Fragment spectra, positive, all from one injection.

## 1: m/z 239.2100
{98.097, 449} [C6H12N+ (loss of C8H15NO)];{124.112, 746} [C8H14N+ (loss of C6H13NO)];{125.096, 384} [C8H13O+ (loss of C6H14N2)];{126.128, 353} [C8H16N+ (loss of C6H11NO)];{127.131, 292};{138.128, 613} [C9H16N+ (loss of C5H11NO)];{139.112, 511} [C9H15O+ (loss of C5H12N2)];{139.123, 262} [C8H15N2+ (loss of C6H12O)];{140.126, 232};{164.143, 683} [C11H18N+ (loss of C3H9NO)];{178.159, 257} [C12H20N+ (loss of C2H7NO)];{182.154, 3784} [C11H20NO+ (loss of C3H7N)];{196.169, 1176} [C12H22NO+ (loss of C2H5N)];{221.201, 806} [C14H25N2+ (loss of H2O)];{222.185, 1414} [C14H24NO+ (loss of NH3)];{239.212, 10000} [precursor]
Which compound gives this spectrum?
Composition C14H27N2O+; not identified further. Estimated probability 0.95. Eluted at 37.5 min.

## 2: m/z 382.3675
{282.315, 383};{322.347, 10000} [C22H44N+ (loss of C2H4O2)];{323.331, 3779} [C22H43O+ (loss of C2H5NO)];{340.357, 474} [C22H46NO+ (loss of C2H2O)];{352.357, 302};{354.372, 339};{364.357, 1328} [C24H46NO+ (loss of H2O)];{382.373, 3591}
What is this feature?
Ion C24H48NO2+, likely [M+H]+ of C24H47NO2; structure open. Estimated probability 0.94. Eluted at 37.5 min.

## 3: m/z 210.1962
{96.081, 427} [C6H10N+ (loss of C6H14N2)];{98.096, 1766} [C6H12N+ (loss of C6H12N2)];{113.107, 1387} [C6H13N2+ (loss of C6H11N)];{138.128, 4495} [C9H16N+ (loss of C3H8N2)];{148.112, 301};{150.091, 378};{153.138, 10000} [C9H17N2+ (loss of C3H7N)];{193.170, 986} [C12H21N2+ (loss of NH3)];{210.196, 2137} [precursor]
Best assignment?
Ion C12H24N3+, likely [M+H]+ of C12H23N3; structure open. Estimated probability 0.85. Eluted at 37.7 min.

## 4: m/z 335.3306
{95.086, 2847} [C7H11+];{97.065, 1965} [C6H9O+];{97.101, 2266} [C7H13+];{107.085, 1617} [C8H11+];{109.101, 4326} [C8H13+];{111.081, 729} [C7H11O+];{111.117, 2155} [C8H15+];{121.101, 2380} [C9H13+];{123.117, 5029} [C9H15+];{125.096, 2549} [C8H13O+];{125.132, 847} [C9H17+];{135.117, 1328} [C10H15+];{137.132, 2133} [C10H17+ (loss of C13H26O)];{139.112, 906} [C9H15O+ (loss of C14H28)];{149.132, 2174} [C11H17+ (loss of C12H26O)];{151.148, 1017} [C11H19+ (loss of C12H24O)];{163.148, 904} [C12H19+ (loss of C11H24O)];{167.143, 2198} [C11H19O+ (loss of C12H24)];{177.164, 1005} [C13H21+ (loss of C10H22O)];{191.179, 1727} [C14H23+ (loss of C9H20O)];{317.320, 914} [C23H41+ (loss of H2O)];{335.331, 10000} [precursor]
Which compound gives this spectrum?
Level 3: related to the [M+H-H2O]+ ion of Lactobacillic acid, CCCCCCC1CC1CCCCCCCCCC(=O)O, with +C4H8 (+56.0626 Da). 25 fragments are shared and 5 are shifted. That gives C23H43O+. The scaffold is a hypothesis. Eluted at 37.8 min.

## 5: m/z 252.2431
{98.096, 671} [C6H12N+ (loss of C9H18N2)];{138.128, 869} [C9H16N+ (loss of C6H14N2)];{140.143, 10000} [C9H18N+ (loss of C6H12N2)];{153.138, 4700} [C9H17N2+ (loss of C6H13N)];{155.154, 470} [C9H19N2+ (loss of C6H11N)];{180.174, 1052} [C12H22N+ (loss of C3H8N2)];{195.185, 2091} [C12H23N2+ (loss of C3H7N)];{252.244, 1011} [precursor]
What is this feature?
Ion C15H30N3+, likely [M+H]+ of C15H29N3; structure open. Estimated probability 0.98. Eluted at 38.2 min.

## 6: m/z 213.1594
{96.081, 857} [C6H10N+ (loss of C5H11NO2)];{98.096, 6851} [C6H12N+ (loss of C5H9NO2)];{112.112, 4795} [C7H14N+ (loss of C4H7NO2)];{114.091, 440} [C6H12NO+ (loss of C5H9NO)];{138.128, 2358} [C9H16N+ (loss of C2H5NO2)];{153.139, 10000} [C9H17N2+ (loss of C2H4O2)];{154.123, 318};{213.159, 4006} [precursor]
Best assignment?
Ion C11H21N2O2+, likely [M+H]+ of C11H20N2O2; structure open. Estimated probability 0.90. Eluted at 38.2 min.

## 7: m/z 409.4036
{95.086, 5225} [C7H11+];{97.101, 5771} [C7H13+];{99.080, 1176} [C6H11O+];{109.101, 10000} [C8H13+];{111.117, 5493} [C8H15+];{113.096, 751} [C7H13O+];{121.101, 880} [C9H13+];{123.117, 8628} [C9H15+];{125.132, 2727} [C9H17+];{127.112, 1209} [C8H15O+];{137.132, 4263} [C10H17+];{141.127, 837} [C9H17O+];{149.133, 1379} [C11H17+];{151.148, 4587} [C11H19+];{163.148, 961} [C12H19+];{165.164, 2196} [C12H21+];{177.164, 961} [C13H21+];{179.179, 880} [C13H23+];{191.179, 869} [C14H23+];{193.195, 773} [C14H25+];{353.248, 829};{391.397, 764}
Which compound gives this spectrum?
Ion C27H53O2+, likely [M+H]+ of C27H52O2; structure open. Estimated probability 0.94. Eluted at 38.4 min.

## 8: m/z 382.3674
{312.326, 429} [C20H42NO+ (loss of C4H6O)];{323.331, 10000} [C22H43O+ (loss of C2H5NO)];{340.357, 551} [C22H46NO+ (loss of C2H2O)];{354.373, 2966} [C23H48NO+ (loss of CO)];{364.357, 627} [C24H46NO+ (loss of H2O)];{382.372, 2747} [precursor]
What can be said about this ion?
Ion C24H48NO2+, likely [M+H]+ of C24H47NO2; structure open. Estimated probability 0.94. Eluted at 38.6 min.

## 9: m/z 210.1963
{96.081, 414} [C6H10N+ (loss of C6H14N2)];{98.096, 1637} [C6H12N+ (loss of C6H12N2)];{113.107, 1038} [C6H13N2+ (loss of C6H11N)];{138.128, 3970} [C9H16N+ (loss of C3H8N2)];{148.112, 320};{150.091, 321};{153.138, 10000} [C9H17N2+ (loss of C3H7N)];{193.169, 909} [C12H21N2+ (loss of NH3)];{210.196, 2145} [precursor]
What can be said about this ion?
Ion C12H24N3+, likely [M+H]+ of C12H23N3; structure open. Estimated probability 0.85. Eluted at 38.8 min.

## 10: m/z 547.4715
{93.070, 1343} [C7H9+];{95.086, 4514} [C7H11+];{97.065, 325} [C6H9O+];{97.101, 2915} [C7H13+];{107.086, 1315} [C8H11+];{109.101, 2957} [C8H13+];{111.080, 586} [C7H11O+];{111.117, 1593} [C8H15+];{121.101, 4243} [C9H13+];{123.117, 1736} [C9H15+];{135.117, 4014} [C10H15+];{137.132, 1464} [C10H17+];{149.132, 1899} [C11H17+];{153.127, 613} [C10H17O+];{163.148, 740} [C12H19+];{191.178, 309} [C14H23+];{209.190, 300} [C14H25O+];{219.211, 1464} [C16H27+];{237.221, 3479} [C16H29O+];{361.182, 365};{418.259, 333};{547.472, 10000} [precursor]
Which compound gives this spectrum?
Ion C35H63O4+, likely [M+H-H2O]+ of C35H64O5; structure open. Estimated probability 0.91. Eluted at 38.8 min.

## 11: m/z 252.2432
{98.096, 547} [C6H12N+ (loss of C9H18N2)];{138.128, 970} [C9H16N+ (loss of C6H14N2)];{140.143, 10000} [C9H18N+ (loss of C6H12N2)];{153.139, 4932} [C9H17N2+ (loss of C6H13N)];{155.154, 504} [C9H19N2+ (loss of C6H11N)];{180.174, 1378} [C12H22N+ (loss of C3H8N2)];{195.185, 1881} [C12H23N2+ (loss of C3H7N)];{252.244, 2374} [precursor]
Best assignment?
Ion C15H30N3+, likely [M+H]+ of C15H29N3; structure open. Estimated probability 0.98. Eluted at 39.2 min.

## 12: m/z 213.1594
{95.086, 330};{96.081, 1087} [C6H10N+ (loss of C5H11NO2)];{97.089, 300};{98.096, 8081} [C6H12N+ (loss of C5H9NO2)];{99.080, 351};{100.112, 392};{112.112, 5063} [C7H14N+ (loss of C4H7NO2)];{113.107, 308};{114.091, 610} [C6H12NO+ (loss of C5H9NO)];{138.128, 2350} [C9H16N+ (loss of C2H5NO2)];{153.138, 10000} [C9H17N2+ (loss of C2H4O2)];{156.138, 471} [C9H18NO+ (loss of C2H3NO)];{213.159, 2457} [precursor]
What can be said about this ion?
Ion C11H21N2O2+, likely [M+H]+ of C11H20N2O2; structure open. Estimated probability 0.90. Eluted at 39.3 min.

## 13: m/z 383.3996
{103.075, 2329};{114.055, 387};{146.081, 2629};{254.284, 539} [C17H36N+ (loss of C7H15NO)];{298.310, 380};{323.331, 10000} [C22H43O+ (loss of C2H8N2)];{324.364, 466} [C22H46N+ (loss of C2H5NO)];{356.352, 562};{366.372, 2605} [C24H48NO+ (loss of NH3)]
What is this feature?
Ion C24H51N2O+, likely [M+H]+ of C24H50N2O; structure open. Estimated probability 0.92. Eluted at 39.4 min.

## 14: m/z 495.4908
{95.085, 383};{109.101, 627} [C8H13+];{123.117, 451} [C9H15+];{124.112, 431} [C8H14N+];{138.128, 345};{157.897, 497};{180.174, 3159} [C12H22N+];{208.169, 7104} [C13H22NO+];{226.180, 10000} [C13H24NO2+];{268.299, 654} [C18H38N+];{270.315, 2791} [C18H40N+];{383.140, 994};{439.203, 2162};{478.461, 3682} [C31H60NO2+ (loss of NH3)];{495.490, 2006} [precursor]
Annotation?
Composition C31H63N2O2+; not identified further. Estimated probability 0.98. Eluted at 39.9 min.

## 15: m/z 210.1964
{96.081, 347};{98.096, 1851} [C6H12N+ (loss of C6H12N2)];{113.107, 1270} [C6H13N2+ (loss of C6H11N)];{138.128, 4470} [C9H16N+ (loss of C3H8N2)];{153.138, 10000} [C9H17N2+ (loss of C3H7N)];{193.170, 796} [C12H21N2+ (loss of NH3)];{210.196, 2054} [precursor]
What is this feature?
Ion C12H24N3+, likely [M+H]+ of C12H23N3; structure open. Estimated probability 0.85. Eluted at 39.9 min.

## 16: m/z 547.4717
{93.070, 2135} [C7H9+];{95.086, 9419} [C7H11+];{97.101, 4561} [C7H13+];{107.085, 2020} [C8H11+];{109.101, 5527} [C8H13+];{111.080, 2277} [C7H11O+];{111.117, 2585} [C8H15+];{121.101, 7866} [C9H13+];{123.117, 4062} [C9H15+];{125.096, 977} [C8H13O+];{135.117, 6328} [C10H15+];{137.132, 2532} [C10H17+];{139.111, 698} [C9H15O+];{149.132, 2568} [C11H17+];{151.148, 992} [C11H19+];{163.148, 813} [C12H19+];{177.164, 821} [C13H21+];{211.205, 774} [C14H27O+];{219.210, 1885} [C16H27+];{237.221, 2163} [C16H29O+];{311.258, 1648} [C19H35O3+];{547.472, 10000} [precursor]
What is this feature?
Ion C35H63O4+, likely [M+H-H2O]+ of C35H64O5; structure open. Estimated probability 0.92. Eluted at 39.9 min.

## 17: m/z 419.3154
{149.023, 10000} [C8H5O3+];{292.229, 609}
What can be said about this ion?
Composition C26H43O4+; not identified further. Estimated probability 0.94. Eluted at 40.1 min.
Possible structures for C26H42O4 [M+H]+ (probability): Diisononyl phthalate, CC(C)CCCCCCOC(=O)c1ccccc1C(=O)OCCCCCCC(C)C: 19%; CCCCC(C)COC(=O)c1ccccc1C(=O)OCCC(C)CC(C)CCCC: 9%; Dinonyl phthalate, CCCCCCCCCOC(=O)c1ccccc1C(=O)OCCCCCCCCC: 7%; Octyl decyl phthalate, CCCCCCCCCCOC(=O)c1ccccc1C(=O)OCCCCCCCC: 6%; other: 59%

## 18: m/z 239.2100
{98.096, 497} [C6H12N+ (loss of C8H15NO)];{124.112, 786} [C8H14N+ (loss of C6H13NO)];{125.096, 485} [C8H13O+ (loss of C6H14N2)];{126.128, 371} [C8H16N+ (loss of C6H11NO)];{127.131, 284};{138.128, 572} [C9H16N+ (loss of C5H11NO)];{139.112, 565} [C9H15O+ (loss of C5H12N2)];{139.123, 195} [C8H15N2+ (loss of C6H12O)];{140.126, 199};{156.138, 133};{164.143, 675} [C11H18N+ (loss of C3H9NO)];{165.127, 139};{178.159, 244} [C12H20N+ (loss of C2H7NO)];{182.154, 3701} [C11H20NO+ (loss of C3H7N)];{196.169, 1154} [C12H22NO+ (loss of C2H5N)];{221.201, 892} [C14H25N2+ (loss of H2O)];{222.185, 1417} [C14H24NO+ (loss of NH3)];{239.212, 10000} [precursor]
Best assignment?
Composition C14H27N2O+; not identified further. Estimated probability 0.95. Eluted at 40.2 min.

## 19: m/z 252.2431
{98.097, 513} [C6H12N+ (loss of C9H18N2)];{138.128, 1044} [C9H16N+ (loss of C6H14N2)];{140.143, 10000} [C9H18N+ (loss of C6H12N2)];{153.139, 4741} [C9H17N2+ (loss of C6H13N)];{155.154, 499} [C9H19N2+ (loss of C6H11N)];{180.175, 1381} [C12H22N+ (loss of C3H8N2)];{195.185, 1890} [C12H23N2+ (loss of C3H7N)];{252.244, 2261} [precursor]
What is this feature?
Ion C15H30N3+, likely [M+H]+ of C15H29N3; structure open. Estimated probability 0.98. Eluted at 40.3 min.

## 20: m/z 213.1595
{96.081, 640} [C6H10N+ (loss of C5H11NO2)];{98.096, 5034} [C6H12N+ (loss of C5H9NO2)];{112.112, 3772} [C7H14N+ (loss of C4H7NO2)];{114.091, 320};{138.128, 2288} [C9H16N+ (loss of C2H5NO2)];{153.139, 10000} [C9H17N2+ (loss of C2H4O2)];{213.159, 6982} [precursor]
Best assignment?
Ion C11H21N2O2+, likely [M+H]+ of C11H20N2O2; structure open. Estimated probability 0.90. Eluted at 40.4 min.

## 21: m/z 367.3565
{95.086, 7312} [C7H11+];{97.101, 8147} [C7H13+];{99.080, 1735} [C6H11O+];{107.085, 2380} [C8H11+];{109.101, 10000} [C8H13+];{111.081, 2384} [C7H11O+];{111.117, 5820} [C8H15+];{121.101, 2149} [C9H13+];{123.117, 8083} [C9H15+];{125.133, 1913} [C9H17+];{135.117, 3256} [C10H15+];{137.132, 3026} [C10H17+];{139.112, 2200} [C9H15O+];{149.132, 4419} [C11H17+];{151.148, 2451} [C11H19+];{163.148, 3019} [C12H19+];{165.163, 2218} [C12H21+];{177.164, 1206} [C13H21+ (loss of C11H26O2)];{255.103, 1230};{311.164, 2200};{339.231, 1808};{349.348, 3234} [C24H45O+ (loss of H2O)]
Annotation?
Ion C24H47O2+, likely [M+H]+ of C24H46O2; structure open. Estimated probability 0.93. Eluted at 40.4 min.

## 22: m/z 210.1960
{96.081, 479} [C6H10N+ (loss of C6H14N2)];{98.096, 1892} [C6H12N+ (loss of C6H12N2)];{113.107, 1174} [C6H13N2+ (loss of C6H11N)];{138.128, 4226} [C9H16N+ (loss of C3H8N2)];{153.138, 10000} [C9H17N2+ (loss of C3H7N)];{193.169, 634} [C12H21N2+ (loss of NH3)];{210.196, 2263} [precursor]
What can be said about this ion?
Ion C12H24N3+, likely [M+H]+ of C12H23N3; structure open. Estimated probability 0.85. Eluted at 41.0 min.

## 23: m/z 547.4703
{93.070, 1078} [C7H9+];{95.086, 3870} [C7H11+];{97.065, 428} [C6H9O+];{97.101, 2876} [C7H13+];{107.086, 1392} [C8H11+];{109.101, 2734} [C8H13+];{111.080, 565} [C7H11O+];{111.117, 1519} [C8H15+];{121.101, 4998} [C9H13+];{123.117, 1929} [C9H15+];{135.117, 4343} [C10H15+];{137.132, 1388} [C10H17+];{139.112, 396} [C9H15O+];{149.132, 1488} [C11H17+];{163.148, 620} [C12H19+];{191.178, 499} [C14H23+];{219.210, 1602} [C16H27+];{237.221, 2627} [C16H29O+];{265.251, 375};{311.258, 532} [C19H35O3+];{463.371, 858};{547.471, 10000} [precursor]
Best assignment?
Ion C35H63O4+, likely [M+H-H2O]+ of C35H64O5; structure open. Likely class: Glycerolipids. Estimated probability 0.92. Eluted at 41.1 min.

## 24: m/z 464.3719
{95.086, 5400} [C7H11+];{97.101, 3454} [C7H13+];{100.963, 2936};{106.913, 3499};{107.086, 3410} [C8H11+];{109.101, 5747} [C8H13+];{121.031, 2697};{123.117, 5331} [C9H15+];{135.116, 3084} [C10H15+];{154.134, 2716};{156.103, 2928} [C8H14NO2+];{165.905, 2992};{171.137, 10000} [C10H19O2+];{174.167, 2626};{228.268, 3638} [C15H34N+];{235.242, 2907} [C17H31+];{313.300, 2667};{316.332, 3328};{405.776, 3320};{418.404, 3814};{445.461, 3491};{446.396, 4506}
What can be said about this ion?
Composition C28H50NO4+; not identified further. Estimated probability 0.96. Eluted at 41.1 min.

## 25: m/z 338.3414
{95.086, 975};{97.101, 1589} [C7H13+];{100.076, 627};{109.101, 1017} [C8H13+];{111.117, 1063} [C8H15+];{114.091, 1002} [C6H12NO+];{121.101, 763} [C9H13+];{123.117, 594} [C9H15+];{125.096, 500};{125.132, 473} [C9H17+];{128.107, 839} [C7H14NO+];{135.117, 968} [C10H15+];{139.112, 440} [C9H15O+ (loss of C13H29N)];{142.123, 630} [C8H16NO+ (loss of C14H28)];{149.132, 900} [C11H17+ (loss of C11H27NO)];{156.138, 527} [C9H18NO+ (loss of C13H26)];{163.148, 635} [C12H19+ (loss of C10H25NO)];{170.154, 474} [C10H20NO+ (loss of C12H24)];{177.164, 443} [C13H21+ (loss of C9H23NO)];{303.304, 2656} [C22H39+ (loss of H2O + NH3)];{321.315, 2732} [C22H41O+ (loss of NH3)];{338.341, 10000} [precursor]
Annotation?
[M+H]+ of FA 22:1 amide, C22H43NO; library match, given at the level the spectrum supports. The chain is known only by its carbons and double bonds. Eluted at 41.4 min.

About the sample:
Source: Homo sapiens
Instrument: LTQ Orbitrap Velos
Method: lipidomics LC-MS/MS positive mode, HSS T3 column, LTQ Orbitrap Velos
Time: 0 h
Treatment: mock infection
Material: primary human airway epithelial cells
Data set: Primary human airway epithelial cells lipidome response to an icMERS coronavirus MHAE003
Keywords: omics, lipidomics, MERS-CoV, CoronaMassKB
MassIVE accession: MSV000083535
